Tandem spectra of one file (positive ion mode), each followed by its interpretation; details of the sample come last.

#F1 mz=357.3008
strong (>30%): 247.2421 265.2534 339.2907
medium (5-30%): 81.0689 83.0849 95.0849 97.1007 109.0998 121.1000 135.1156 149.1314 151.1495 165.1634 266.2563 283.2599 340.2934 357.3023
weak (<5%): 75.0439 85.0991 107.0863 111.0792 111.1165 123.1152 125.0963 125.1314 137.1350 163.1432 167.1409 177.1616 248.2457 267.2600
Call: C21H40O4, seen as [M+H]+: MG 18:1. Class: monoacylglycerol. Retention time: 430 s.
Fragment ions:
75.0439: C3H7O2+
81.0689: C6H9+
83.0849: C6H11+
95.0849: C7H11+
97.1007: C7H13+
107.0863: C8H11+
111.1165: C8H15+
121.1000: C9H13+
125.0963: C8H13O+
125.1314: C9H17+
135.1156: C10H15+
149.1314: C11H17+
165.1634: C12H21+ (C9H20O4 lost)
247.2421: C18H31+ (C3H10O4 lost)
265.2534: C18H33O+ (C3H8O3 lost)
357.3023: C21H41O4+ precursor

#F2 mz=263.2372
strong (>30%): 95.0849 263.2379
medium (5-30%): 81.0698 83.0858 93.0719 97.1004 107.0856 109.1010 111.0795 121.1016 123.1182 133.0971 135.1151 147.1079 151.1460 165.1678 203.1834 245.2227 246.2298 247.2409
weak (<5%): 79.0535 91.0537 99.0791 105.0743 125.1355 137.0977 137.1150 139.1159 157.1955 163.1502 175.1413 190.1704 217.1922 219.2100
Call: The ion is C18H31O+. (p = 1.00). Retention time: 429 s.
Fragment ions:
79.0535: C6H7+ (C12H24O lost)
81.0698: C6H9+ (C12H22O lost)
83.0858: C6H11+ (C12H20O lost)
91.0537: C7H7+ (C11H24O lost)
95.0849: C7H11+ (C11H20O lost)
97.1004: C7H13+ (C11H18O lost)
107.0856: C8H11+ (C10H20O lost)
109.1010: C8H13+ (C10H18O lost)
111.0795: C7H11O+ (C11H20 lost)
121.1016: C9H13+ (C9H18O lost)
157.1955: C11H25+ (C7H6O lost)
219.2100: C16H27+ (C2H4O lost)
263.2379: C18H31O+ precursor

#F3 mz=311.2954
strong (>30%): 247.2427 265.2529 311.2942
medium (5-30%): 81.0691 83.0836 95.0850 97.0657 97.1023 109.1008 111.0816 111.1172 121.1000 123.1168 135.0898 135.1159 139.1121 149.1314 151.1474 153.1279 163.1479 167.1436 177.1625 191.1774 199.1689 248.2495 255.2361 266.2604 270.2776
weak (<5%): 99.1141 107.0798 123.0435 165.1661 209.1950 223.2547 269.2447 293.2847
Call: C20H39O2+; most likely C20H38O2 as [M+H]+. No structure assigned. Class: Fatty Acyls. (p = 0.95). Retention time: 448 s.
Fragment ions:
81.0691: C6H9+
95.0850: C7H11+
109.1008: C8H13+
111.1172: C8H15+
121.1000: C9H13+ (C11H26O2 lost)
123.1168: C9H15+ (C11H24O2 lost)
135.1159: C10H15+ (C10H24O2 lost)
139.1121: C9H15O+ (C11H24O lost)
149.1314: C11H17+ (C9H22O2 lost)
151.1474: C11H19+ (C9H20O2 lost)
153.1279: C10H17O+ (C10H22O lost)
163.1479: C12H19+ (C8H20O2 lost)
167.1436: C11H19O+ (C9H20O lost)
199.1689: C12H23O2+ (C8H16 lost)
247.2427: C18H31+ (C2H8O2 lost)
265.2529: C18H33O+ (C2H6O lost)
293.2847: C20H37O+ (H2O lost)
311.2942: C20H39O2+ precursor

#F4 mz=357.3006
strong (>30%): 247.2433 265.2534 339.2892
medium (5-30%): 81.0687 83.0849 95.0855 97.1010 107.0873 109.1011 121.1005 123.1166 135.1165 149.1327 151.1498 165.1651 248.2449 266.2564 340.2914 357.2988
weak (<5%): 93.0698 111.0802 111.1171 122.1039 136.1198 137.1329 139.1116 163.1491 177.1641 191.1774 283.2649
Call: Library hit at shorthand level: MG 18:1 | C21H40O4 | [M+H]+. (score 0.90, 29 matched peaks). Retention time: 429 s.
Fragment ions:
81.0687: C6H9+
83.0849: C6H11+
93.0698: C7H9+
95.0855: C7H11+
97.1010: C7H13+
109.1011: C8H13+
111.0802: C7H11O+
111.1171: C8H15+
121.1005: C9H13+
123.1166: C9H15+
135.1165: C10H15+
137.1329: C10H17+
139.1116: C9H15O+
149.1327: C11H17+
177.1641: C13H21+ (C8H20O4 lost)
265.2534: C18H33O+ (C3H8O3 lost)
339.2892: C21H39O3+ (H2O lost)
357.2988: C21H41O4+ precursor

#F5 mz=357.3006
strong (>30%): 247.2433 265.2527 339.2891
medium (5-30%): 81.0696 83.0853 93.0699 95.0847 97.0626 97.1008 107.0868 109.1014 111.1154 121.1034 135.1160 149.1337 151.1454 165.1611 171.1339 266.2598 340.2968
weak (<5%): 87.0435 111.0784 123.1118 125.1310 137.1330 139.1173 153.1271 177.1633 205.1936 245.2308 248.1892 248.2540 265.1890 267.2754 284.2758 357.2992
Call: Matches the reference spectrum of MG 18:1: C21H40O4, ion [M+H]+. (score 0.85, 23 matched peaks). Retention time: 424 s.
Fragment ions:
81.0696: C6H9+
83.0853: C6H11+
93.0699: C7H9+
95.0847: C7H11+
97.1008: C7H13+
109.1014: C8H13+
135.1160: C10H15+
137.1330: C10H17+
153.1271: C10H17O+
177.1633: C13H21+ (C8H20O4 lost)
265.2527: C18H33O+ (C3H8O3 lost)
339.2891: C21H39O3+ (H2O lost)
357.2992: C21H41O4+ precursor

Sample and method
Organism or sample type: Homo sapiens
Mass spectrometer: impact
Sample metadata: clinical group: healthy; method: C18 reverse phase, ESI positive, Maxis Impact HD; material: feces; time: day 0; extract: ethanol-water (9:1)
Data set: Malawi Legume Study
Accession: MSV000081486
